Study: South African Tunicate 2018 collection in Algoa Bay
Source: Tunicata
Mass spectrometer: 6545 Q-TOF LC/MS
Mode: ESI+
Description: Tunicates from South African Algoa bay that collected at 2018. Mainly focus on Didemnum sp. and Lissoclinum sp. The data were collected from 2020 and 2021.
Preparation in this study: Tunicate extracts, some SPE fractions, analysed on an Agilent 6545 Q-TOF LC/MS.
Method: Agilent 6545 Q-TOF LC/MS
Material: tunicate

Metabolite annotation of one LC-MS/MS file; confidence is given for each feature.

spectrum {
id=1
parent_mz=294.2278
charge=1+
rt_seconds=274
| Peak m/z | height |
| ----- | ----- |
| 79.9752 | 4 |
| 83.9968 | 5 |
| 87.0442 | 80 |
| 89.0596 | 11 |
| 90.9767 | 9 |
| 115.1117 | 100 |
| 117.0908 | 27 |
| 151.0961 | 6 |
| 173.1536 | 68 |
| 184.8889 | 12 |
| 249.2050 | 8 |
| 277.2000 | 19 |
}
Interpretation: Likely formula C14H28O5 ([M+NH4]+, ion C14H32NO5+).
Annotated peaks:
m/z 277.2000 C14H29O5+ (NH3 lost)
m/z 249.2050 C13H29O4+ (CH3NO lost)
m/z 173.1536 C10H21O2+
m/z 151.0961 C6H15O4+
m/z 117.0908 C6H13O2+
m/z 115.1117 C7H15O+
m/z 89.0596 C4H9O2+
m/z 87.0442 C4H7O2+
Possible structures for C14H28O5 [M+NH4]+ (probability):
2-[2-(2-butoxypropoxy)propoxy]propyl formate, CCCCOC(C)COC(C)COC(C)COC=O 0.09
CCCCOCC(C)OCC(C)OCC(C)OC=O (in silico) 0.07
CCCCOCCCOCCCOCCCOC=O (in silico) 0.03
2-[2-(2-butan-2-yloxypropoxy)propoxy]propyl formate, CCC(C)OC(C)COC(C)COC(C)COC=O 0.03
not listed 0.78

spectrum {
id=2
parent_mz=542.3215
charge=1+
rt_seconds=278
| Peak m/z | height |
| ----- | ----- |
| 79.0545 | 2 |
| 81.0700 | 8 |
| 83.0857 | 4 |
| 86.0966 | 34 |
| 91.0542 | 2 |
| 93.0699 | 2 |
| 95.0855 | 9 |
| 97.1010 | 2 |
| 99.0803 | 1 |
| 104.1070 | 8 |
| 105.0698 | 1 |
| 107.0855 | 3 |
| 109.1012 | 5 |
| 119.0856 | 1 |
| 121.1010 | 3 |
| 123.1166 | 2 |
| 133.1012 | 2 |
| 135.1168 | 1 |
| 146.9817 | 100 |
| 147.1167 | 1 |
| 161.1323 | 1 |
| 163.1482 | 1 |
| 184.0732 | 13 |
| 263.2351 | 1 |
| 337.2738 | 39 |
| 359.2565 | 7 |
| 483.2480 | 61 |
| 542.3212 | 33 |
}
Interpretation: Likely formula C26H50NO7P ([M+Na]+, ion C26H50NNaO7P+).
Annotated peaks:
m/z 542.3212 precursor
m/z 483.2480 C23H41NaO7P+ (C3H9N lost)
m/z 337.2738 C21H37O3+
m/z 146.9817 C2H5NaO4P+
m/z 109.1012 C8H13+
m/z 104.1070 C5H14NO+
m/z 95.0855 C7H11+
m/z 86.0966 C5H12N+
m/z 83.0857 C6H11+
m/z 81.0700 C6H9+

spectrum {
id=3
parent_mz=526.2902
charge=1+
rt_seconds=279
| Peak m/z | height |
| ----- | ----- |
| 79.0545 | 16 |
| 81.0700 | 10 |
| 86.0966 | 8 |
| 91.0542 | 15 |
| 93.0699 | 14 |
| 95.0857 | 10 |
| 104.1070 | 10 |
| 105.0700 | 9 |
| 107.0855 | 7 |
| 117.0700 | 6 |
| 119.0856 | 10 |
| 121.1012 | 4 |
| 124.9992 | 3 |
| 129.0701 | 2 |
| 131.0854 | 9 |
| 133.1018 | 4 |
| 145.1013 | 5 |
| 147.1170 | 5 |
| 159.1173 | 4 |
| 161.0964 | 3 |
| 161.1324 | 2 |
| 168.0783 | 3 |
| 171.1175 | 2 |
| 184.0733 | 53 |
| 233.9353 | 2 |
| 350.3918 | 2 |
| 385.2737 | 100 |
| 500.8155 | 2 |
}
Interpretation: The ion is C27H45NO7P+. Class: Glycerophospholipids.
Annotated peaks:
m/z 385.2737 C25H37O3+
m/z 147.1170 C11H15+
m/z 145.1013 C11H13+
m/z 131.0854 C10H11+
m/z 121.1012 C9H13+
m/z 119.0856 C9H11+
m/z 117.0700 C9H9+
m/z 107.0855 C8H11+
m/z 105.0700 C8H9+
m/z 104.1070 C5H14NO+
m/z 95.0857 C7H11+
m/z 93.0699 C7H9+
m/z 91.0542 C7H7+
m/z 86.0966 C5H12N+
m/z 81.0700 C6H9+
m/z 79.0545 C6H7+

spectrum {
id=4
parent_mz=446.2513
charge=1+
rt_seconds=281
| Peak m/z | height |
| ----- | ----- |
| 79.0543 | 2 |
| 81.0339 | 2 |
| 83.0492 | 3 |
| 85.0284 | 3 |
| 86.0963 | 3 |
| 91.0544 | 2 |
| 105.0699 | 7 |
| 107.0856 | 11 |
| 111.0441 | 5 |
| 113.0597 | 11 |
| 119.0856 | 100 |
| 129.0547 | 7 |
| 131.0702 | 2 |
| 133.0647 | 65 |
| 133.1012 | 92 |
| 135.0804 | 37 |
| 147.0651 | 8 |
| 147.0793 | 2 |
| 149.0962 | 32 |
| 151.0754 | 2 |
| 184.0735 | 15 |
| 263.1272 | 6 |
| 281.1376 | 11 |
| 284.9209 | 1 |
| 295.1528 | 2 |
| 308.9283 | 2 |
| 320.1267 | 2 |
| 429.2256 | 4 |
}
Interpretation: Likely formula C25H32O6 ([M+NH4]+, ion C25H36NO6+).
Annotated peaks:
m/z 429.2256 C25H33O6+ (NH3 lost)
m/z 281.1376 C15H21O5+
m/z 263.1272 C15H19O4+
m/z 149.0962 C10H13O+
m/z 147.0651 C6H11O4+
m/z 135.0804 C9H11O+
m/z 133.1012 C10H13+
m/z 133.0647 C9H9O+
m/z 129.0547 C6H9O3+
m/z 119.0856 C9H11+
m/z 113.0597 C6H9O2+
m/z 111.0441 C6H7O2+
m/z 107.0856 C8H11+
m/z 105.0699 C8H9+
Possible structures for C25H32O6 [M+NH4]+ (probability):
Cc1ccc(C2OC3COC(c4ccc(C(C)C)cc4)OC3C(C(O)CO)O2)cc1C 0.19
Cc1ccc(C2OCC3OC(c4ccc(C(C)C)cc4)OC(C(O)CO)C3O2)cc1C 0.10
Cc1ccc(C2OC(C(O)CO)C3OC(c4ccc(C)c(C)c4)OC(C)C3O2)cc1C 0.05
not listed 0.66

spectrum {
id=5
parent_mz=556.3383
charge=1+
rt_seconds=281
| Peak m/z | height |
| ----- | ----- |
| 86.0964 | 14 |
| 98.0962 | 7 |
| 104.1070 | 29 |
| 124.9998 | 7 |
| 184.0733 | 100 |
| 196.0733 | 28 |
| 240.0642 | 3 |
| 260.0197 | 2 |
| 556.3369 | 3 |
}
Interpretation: Lipid: LPC 21:5 (C29H50NO7P, [M+H]+).
Annotated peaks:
m/z 556.3369 precursor
m/z 196.0733 C6H15NO4P+
m/z 124.9998 C2H6O4P+
m/z 104.1070 C5H14NO+
m/z 98.0962 C6H12N+
m/z 86.0964 C5H12N+

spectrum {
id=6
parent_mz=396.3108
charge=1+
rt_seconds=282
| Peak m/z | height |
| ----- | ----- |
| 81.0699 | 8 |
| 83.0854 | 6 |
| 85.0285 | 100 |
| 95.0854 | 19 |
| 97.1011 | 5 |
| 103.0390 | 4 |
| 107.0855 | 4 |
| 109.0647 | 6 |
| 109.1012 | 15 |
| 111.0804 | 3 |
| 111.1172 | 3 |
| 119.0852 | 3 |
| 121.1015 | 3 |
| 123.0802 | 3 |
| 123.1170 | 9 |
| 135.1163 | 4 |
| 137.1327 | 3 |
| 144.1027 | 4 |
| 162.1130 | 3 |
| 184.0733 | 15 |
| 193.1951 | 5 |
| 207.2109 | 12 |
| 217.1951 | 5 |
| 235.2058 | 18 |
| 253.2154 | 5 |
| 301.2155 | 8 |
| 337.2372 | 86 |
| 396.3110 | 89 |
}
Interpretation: Level 3: CAR 16:2 | C23H41NO4 | [M+H]+.
Annotated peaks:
m/z 396.3110 precursor
m/z 337.2372 C20H33O4+ (C3H9N lost)
m/z 301.2155 C20H29O2+ (C3H13NO2 lost)
m/z 253.2154 C16H29O2+
m/z 235.2058 C16H27O+
m/z 217.1951 C16H25+
m/z 207.2109 C15H27+
m/z 193.1951 C14H25+
m/z 135.1163 C10H15+
m/z 123.1170 C9H15+
m/z 109.1012 C8H13+
m/z 109.0647 C7H9O+
m/z 107.0855 C8H11+
m/z 103.0390 C4H7O3+
m/z 97.1011 C7H13+
m/z 95.0854 C7H11+
m/z 85.0285 C4H5O2+
m/z 83.0854 C6H11+
m/z 81.0699 C6H9+

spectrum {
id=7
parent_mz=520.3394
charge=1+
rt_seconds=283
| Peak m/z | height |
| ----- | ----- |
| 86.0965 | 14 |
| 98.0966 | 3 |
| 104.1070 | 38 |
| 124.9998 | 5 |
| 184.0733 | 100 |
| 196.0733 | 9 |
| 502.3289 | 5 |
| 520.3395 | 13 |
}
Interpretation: Level 3: LPC 18:2 | C26H50NO7P | [M+H]+.
Annotated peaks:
m/z 520.3395 precursor
m/z 502.3289 C26H49NO6P+ (H2O lost)
m/z 196.0733 C6H15NO4P+
m/z 124.9998 C2H6O4P+
m/z 104.1070 C5H14NO+
m/z 86.0965 C5H12N+

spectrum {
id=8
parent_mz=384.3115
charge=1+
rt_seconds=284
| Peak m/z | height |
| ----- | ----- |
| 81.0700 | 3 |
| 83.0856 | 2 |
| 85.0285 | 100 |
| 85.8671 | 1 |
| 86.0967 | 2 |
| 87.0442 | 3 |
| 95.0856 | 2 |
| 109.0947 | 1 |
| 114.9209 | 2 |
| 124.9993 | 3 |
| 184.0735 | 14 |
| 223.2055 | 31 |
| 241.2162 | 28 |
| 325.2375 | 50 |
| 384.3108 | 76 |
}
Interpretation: The ion is C22H42NO4+. Class: Fatty Acyls.
Annotated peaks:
m/z 384.3108 precursor
m/z 325.2375 C19H33O4+ (C3H9N lost)
m/z 241.2162 C15H29O2+
m/z 223.2055 C15H27O+
m/z 85.0285 C4H5O2+

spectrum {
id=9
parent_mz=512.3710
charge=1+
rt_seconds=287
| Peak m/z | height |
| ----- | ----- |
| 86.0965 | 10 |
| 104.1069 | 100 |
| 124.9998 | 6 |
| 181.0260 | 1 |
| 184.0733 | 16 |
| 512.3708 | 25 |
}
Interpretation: The ion is C25H55NO7P+. Class: Glycerophospholipids.
Annotated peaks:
m/z 512.3708 precursor
m/z 124.9998 C2H6O4P+
m/z 104.1069 C5H14NO+
m/z 86.0965 C5H12N+

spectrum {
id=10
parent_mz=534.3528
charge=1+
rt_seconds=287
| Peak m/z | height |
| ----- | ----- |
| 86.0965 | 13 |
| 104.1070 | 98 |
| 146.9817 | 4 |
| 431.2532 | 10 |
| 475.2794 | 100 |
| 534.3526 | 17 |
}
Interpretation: Likely formula C25H54NO7P ([M+Na]+, ion C25H54NNaO7P+). Class: Glycerophospholipids.
Annotated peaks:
m/z 534.3526 precursor
m/z 475.2794 C22H45NaO7P+ (C3H9N lost)
m/z 431.2532 C20H41NaO6P+
m/z 104.1070 C5H14NO+
m/z 86.0965 C5H12N+
Possible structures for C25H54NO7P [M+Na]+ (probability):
1-O-(2-methoxyhexadecyl)-glycerol-3-phosphocholine, CCCCCCCCCCCCCCC(COCC(O)COP(=O)([O-])OCC[N+](C)(C)C)OC 0.30
CCCCCCCCCCCCCCCC(C)(O)OCC(O)COP(=O)([O-])OCC[N+](C)(C)C 0.06
CCCCCCCCCCCCCCC(O)COCC(COP(=O)([O-])OCC[N+](C)(C)C)OC 0.06
not listed 0.58

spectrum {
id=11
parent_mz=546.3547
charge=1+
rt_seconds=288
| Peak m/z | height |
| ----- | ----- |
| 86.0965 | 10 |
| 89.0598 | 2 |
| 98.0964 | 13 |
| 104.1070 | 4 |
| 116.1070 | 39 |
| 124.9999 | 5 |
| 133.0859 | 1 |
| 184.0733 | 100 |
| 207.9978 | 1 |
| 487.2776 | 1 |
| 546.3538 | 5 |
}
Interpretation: Level 3: LPC 20:3 | C28H52NO7P | [M+H]+.
Annotated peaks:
m/z 546.3538 precursor
m/z 124.9999 C2H6O4P+
m/z 116.1070 C6H14NO+
m/z 98.0964 C6H12N+
m/z 86.0965 C5H12N+

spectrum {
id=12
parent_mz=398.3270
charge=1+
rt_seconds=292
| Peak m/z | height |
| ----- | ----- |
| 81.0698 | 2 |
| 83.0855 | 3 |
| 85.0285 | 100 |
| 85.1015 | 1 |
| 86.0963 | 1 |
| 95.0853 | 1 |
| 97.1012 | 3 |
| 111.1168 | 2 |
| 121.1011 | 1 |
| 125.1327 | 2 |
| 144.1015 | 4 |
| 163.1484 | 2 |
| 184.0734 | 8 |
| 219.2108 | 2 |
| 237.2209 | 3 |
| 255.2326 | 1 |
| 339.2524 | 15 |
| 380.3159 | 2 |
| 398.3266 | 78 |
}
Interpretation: Likely formula C23H44NO4 ([M]+, ion C23H44NO4+). Class: Fatty Acyls.
Annotated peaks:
m/z 398.3266 precursor
m/z 339.2524 C20H35O4+ (C3H9N lost)
m/z 85.0285 C4H5O2+

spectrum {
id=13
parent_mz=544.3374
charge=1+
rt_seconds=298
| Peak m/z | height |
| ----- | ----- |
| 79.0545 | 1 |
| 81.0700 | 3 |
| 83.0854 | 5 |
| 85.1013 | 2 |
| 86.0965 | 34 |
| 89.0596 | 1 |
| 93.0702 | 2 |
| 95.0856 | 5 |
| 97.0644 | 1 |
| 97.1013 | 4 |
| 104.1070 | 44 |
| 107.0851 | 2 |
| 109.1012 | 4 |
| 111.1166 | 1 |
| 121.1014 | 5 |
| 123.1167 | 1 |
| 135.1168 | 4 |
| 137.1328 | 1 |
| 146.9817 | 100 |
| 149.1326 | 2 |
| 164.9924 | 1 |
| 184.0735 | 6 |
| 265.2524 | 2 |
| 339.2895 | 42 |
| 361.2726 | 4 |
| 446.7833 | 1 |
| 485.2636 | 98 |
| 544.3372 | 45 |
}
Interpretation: The ion is C26H52NNaO7P+.
Annotated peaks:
m/z 544.3372 precursor
m/z 485.2636 C23H43NaO7P+ (C3H9N lost)
m/z 339.2895 C21H39O3+
m/z 146.9817 C2H5NaO4P+
m/z 121.1014 C9H13+
m/z 104.1070 C5H14NO+
m/z 97.1013 C7H13+
m/z 95.0856 C7H11+
m/z 86.0965 C5H12N+
m/z 83.0854 C6H11+

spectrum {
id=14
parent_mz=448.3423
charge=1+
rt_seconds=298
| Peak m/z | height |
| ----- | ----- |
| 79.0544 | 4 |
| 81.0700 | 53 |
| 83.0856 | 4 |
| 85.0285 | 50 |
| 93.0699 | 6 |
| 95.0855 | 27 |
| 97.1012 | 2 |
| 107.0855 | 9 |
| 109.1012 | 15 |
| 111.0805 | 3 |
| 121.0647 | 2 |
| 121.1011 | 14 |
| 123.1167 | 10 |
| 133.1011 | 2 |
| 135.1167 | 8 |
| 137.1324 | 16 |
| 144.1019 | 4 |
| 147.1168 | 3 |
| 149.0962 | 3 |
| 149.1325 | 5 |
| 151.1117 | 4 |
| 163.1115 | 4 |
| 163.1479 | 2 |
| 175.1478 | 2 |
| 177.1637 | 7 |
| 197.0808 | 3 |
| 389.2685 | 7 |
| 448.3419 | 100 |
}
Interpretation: CAR 20:4, C27H45NO4, [M+H]+; acylcarnitine by its class-specific fragments.
Annotated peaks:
m/z 448.3419 precursor
m/z 389.2685 C24H37O4+ (C3H9N lost)
m/z 197.0808 C10H13O4+
m/z 177.1637 C13H21+
m/z 163.1479 C12H19+
m/z 163.1115 C11H15O+
m/z 151.1117 C10H15O+
m/z 149.1325 C11H17+
m/z 149.0962 C10H13O+
m/z 147.1168 C11H15+
m/z 144.1019 C7H14NO2+
m/z 137.1324 C10H17+
m/z 135.1167 C10H15+
m/z 133.1011 C10H13+
m/z 123.1167 C9H15+
m/z 121.1011 C9H13+
m/z 111.0805 C7H11O+
m/z 109.1012 C8H13+
m/z 107.0855 C8H11+
m/z 97.1012 C7H13+
m/z 95.0855 C7H11+
m/z 93.0699 C7H9+
m/z 85.0285 C4H5O2+
m/z 83.0856 C6H11+
m/z 81.0700 C6H9+
m/z 79.0544 C6H7+

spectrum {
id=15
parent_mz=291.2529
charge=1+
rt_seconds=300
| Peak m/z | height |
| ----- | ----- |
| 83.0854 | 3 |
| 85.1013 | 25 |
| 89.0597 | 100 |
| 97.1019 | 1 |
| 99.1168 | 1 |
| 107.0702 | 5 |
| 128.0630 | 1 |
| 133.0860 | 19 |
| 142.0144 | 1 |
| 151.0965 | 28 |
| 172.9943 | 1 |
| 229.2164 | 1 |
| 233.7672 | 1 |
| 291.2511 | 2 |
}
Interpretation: The ion is C16H35O4+. Class: Organooxygen compounds.
Annotated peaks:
m/z 291.2511 precursor
m/z 151.0965 C6H15O4+
m/z 107.0702 C4H11O3+
m/z 85.1013 C6H13+

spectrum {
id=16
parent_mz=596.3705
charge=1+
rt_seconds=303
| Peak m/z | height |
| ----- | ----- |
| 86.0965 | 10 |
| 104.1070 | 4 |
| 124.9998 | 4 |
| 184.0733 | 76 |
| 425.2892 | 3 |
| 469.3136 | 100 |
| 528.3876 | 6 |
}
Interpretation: LPC 24:6, C32H54NO7P, [M+H]+; lysophosphatidylcholine by its class-specific fragments.
Annotated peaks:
m/z 124.9998 C2H6O4P+
m/z 86.0965 C5H12N+

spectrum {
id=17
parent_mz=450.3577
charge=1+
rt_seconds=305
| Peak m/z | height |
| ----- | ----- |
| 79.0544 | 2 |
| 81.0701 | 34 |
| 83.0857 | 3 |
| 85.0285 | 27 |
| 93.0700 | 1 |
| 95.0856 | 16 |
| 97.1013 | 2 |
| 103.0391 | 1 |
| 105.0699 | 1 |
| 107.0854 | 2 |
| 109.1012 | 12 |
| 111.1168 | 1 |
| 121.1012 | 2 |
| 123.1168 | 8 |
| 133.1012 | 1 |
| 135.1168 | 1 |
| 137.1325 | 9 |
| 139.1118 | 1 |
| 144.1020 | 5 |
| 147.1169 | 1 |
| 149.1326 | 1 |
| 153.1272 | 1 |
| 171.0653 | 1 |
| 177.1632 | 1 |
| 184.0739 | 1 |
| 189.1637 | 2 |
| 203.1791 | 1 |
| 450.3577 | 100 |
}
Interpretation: The ion is C27H48NO4+. Class: Prenol lipids.
Annotated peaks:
m/z 450.3577 precursor
m/z 189.1637 C14H21+
m/z 144.1020 C7H14NO2+
m/z 137.1325 C10H17+
m/z 135.1168 C10H15+
m/z 123.1168 C9H15+
m/z 121.1012 C9H13+
m/z 109.1012 C8H13+
m/z 107.0854 C8H11+
m/z 97.1013 C7H13+
m/z 95.0856 C7H11+
m/z 85.0285 C4H5O2+
m/z 83.0857 C6H11+
m/z 81.0701 C6H9+
m/z 79.0544 C6H7+

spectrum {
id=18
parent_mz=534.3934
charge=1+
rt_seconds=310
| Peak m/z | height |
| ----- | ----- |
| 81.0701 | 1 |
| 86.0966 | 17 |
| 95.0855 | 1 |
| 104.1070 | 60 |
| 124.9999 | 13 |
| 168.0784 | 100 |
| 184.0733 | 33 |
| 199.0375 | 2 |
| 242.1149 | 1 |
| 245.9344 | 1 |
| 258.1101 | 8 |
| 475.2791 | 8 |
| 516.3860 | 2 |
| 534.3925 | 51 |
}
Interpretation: The ion is C28H57NO6P+. Class: Glycerophospholipids.
Annotated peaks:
m/z 534.3925 precursor
m/z 258.1101 C8H21NO6P+
m/z 168.0784 C5H15NO3P+
m/z 124.9999 C2H6O4P+
m/z 104.1070 C5H14NO+
m/z 86.0966 C5H12N+

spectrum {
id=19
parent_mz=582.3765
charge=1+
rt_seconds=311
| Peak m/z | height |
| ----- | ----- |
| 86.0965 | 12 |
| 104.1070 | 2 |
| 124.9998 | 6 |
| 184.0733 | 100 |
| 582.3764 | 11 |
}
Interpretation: The ion is C28H57NO9P+. Class: Glycerophospholipids.
Annotated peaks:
m/z 582.3764 precursor
m/z 124.9998 C2H6O4P+
m/z 86.0965 C5H12N+

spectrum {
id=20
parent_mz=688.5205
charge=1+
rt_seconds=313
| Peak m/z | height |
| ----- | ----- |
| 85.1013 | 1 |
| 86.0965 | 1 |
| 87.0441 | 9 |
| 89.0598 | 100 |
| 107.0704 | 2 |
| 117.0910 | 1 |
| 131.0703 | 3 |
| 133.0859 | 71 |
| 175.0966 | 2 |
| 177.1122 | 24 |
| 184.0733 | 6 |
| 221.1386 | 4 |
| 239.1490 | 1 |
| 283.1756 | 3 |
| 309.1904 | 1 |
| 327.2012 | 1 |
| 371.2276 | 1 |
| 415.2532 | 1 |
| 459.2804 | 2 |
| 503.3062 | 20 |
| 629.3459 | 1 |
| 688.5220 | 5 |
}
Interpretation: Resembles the [M+NH4]+ spectrum of Polidocanol (CCCCCCCCCCCCOCCOCCOCCOCCOCCOCCOCCOCCOCCO, m/z 600.4681); the precursor differs by +C4H8O2. Likely C34H70O12, observed as [M+NH4]+. The link is tentative.
Annotated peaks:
m/z 688.5220 precursor
m/z 503.3062 C22H47O12+
m/z 459.2804 C20H43O11+
m/z 415.2532 C18H39O10+
m/z 371.2276 C16H35O9+
m/z 327.2012 C14H31O8+
m/z 309.1904 C14H29O7+
m/z 283.1756 C12H27O7+
m/z 239.1490 C10H23O6+
m/z 221.1386 C10H21O5+
m/z 177.1122 C8H17O4+
m/z 175.0966 C8H15O4+
m/z 133.0859 C6H13O3+
m/z 131.0703 C6H11O3+
m/z 117.0910 C6H13O2+
m/z 107.0704 C4H11O3+
m/z 89.0598 C4H9O2+
m/z 87.0441 C4H7O2+
m/z 85.1013 C6H13+

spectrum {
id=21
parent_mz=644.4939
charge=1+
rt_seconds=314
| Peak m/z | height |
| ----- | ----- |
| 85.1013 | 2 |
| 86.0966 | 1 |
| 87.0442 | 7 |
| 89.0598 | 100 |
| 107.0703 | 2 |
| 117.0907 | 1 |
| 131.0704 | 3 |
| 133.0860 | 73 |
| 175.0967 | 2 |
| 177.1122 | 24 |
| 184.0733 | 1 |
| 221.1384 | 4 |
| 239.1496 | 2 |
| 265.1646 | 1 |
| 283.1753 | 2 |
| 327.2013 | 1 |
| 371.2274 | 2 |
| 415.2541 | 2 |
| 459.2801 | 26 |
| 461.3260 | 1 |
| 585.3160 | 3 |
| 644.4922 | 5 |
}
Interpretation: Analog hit: Polidocanol | CCCCCCCCCCCCOCCOCCOCCOCCOCCOCCOCCOCCOCCO | [M+NH4]+ | delta +44.0262 | +C2H4O. So [M+NH4]+ of C32H66O11. The formula is firmer than the structure.
Annotated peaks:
m/z 644.4922 precursor
m/z 459.2801 C20H43O11+
m/z 415.2541 C18H39O10+
m/z 371.2274 C16H35O9+
m/z 327.2013 C14H31O8+
m/z 283.1753 C12H27O7+
m/z 265.1646 C12H25O6+
m/z 239.1496 C10H23O6+
m/z 221.1384 C10H21O5+
m/z 177.1122 C8H17O4+
m/z 175.0967 C8H15O4+
m/z 133.0860 C6H13O3+
m/z 131.0704 C6H11O3+
m/z 117.0907 C6H13O2+
m/z 107.0703 C4H11O3+
m/z 89.0598 C4H9O2+
m/z 87.0442 C4H7O2+
m/z 85.1013 C6H13+

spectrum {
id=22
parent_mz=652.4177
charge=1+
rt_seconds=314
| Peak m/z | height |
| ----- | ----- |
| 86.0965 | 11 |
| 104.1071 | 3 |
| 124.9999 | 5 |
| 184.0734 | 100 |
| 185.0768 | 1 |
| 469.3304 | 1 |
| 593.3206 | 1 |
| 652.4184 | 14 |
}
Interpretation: The ion is C32H63NO10P+.
Annotated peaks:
m/z 652.4184 precursor
m/z 124.9999 C2H6O4P+
m/z 86.0965 C5H12N+
